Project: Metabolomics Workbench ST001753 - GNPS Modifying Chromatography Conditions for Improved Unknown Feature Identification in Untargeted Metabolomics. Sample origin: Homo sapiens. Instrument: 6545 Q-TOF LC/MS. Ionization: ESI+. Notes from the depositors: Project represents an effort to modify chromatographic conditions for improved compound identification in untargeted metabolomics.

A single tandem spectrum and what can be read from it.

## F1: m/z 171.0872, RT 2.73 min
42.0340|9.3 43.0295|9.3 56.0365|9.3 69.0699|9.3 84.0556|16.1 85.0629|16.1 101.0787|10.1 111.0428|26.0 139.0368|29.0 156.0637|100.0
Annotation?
The ion is C6H11N4O2+. (p = 0.99).
Assigned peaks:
  42.0340 = C2H4N+ (C4H7N3O2 lost)
  84.0556 = C3H6N3+ (C3H5NO2 lost)
  111.0428 = C4H5N3O+•
  139.0368 = C5H5N3O2+•
  156.0637 = C5H8N4O2+•
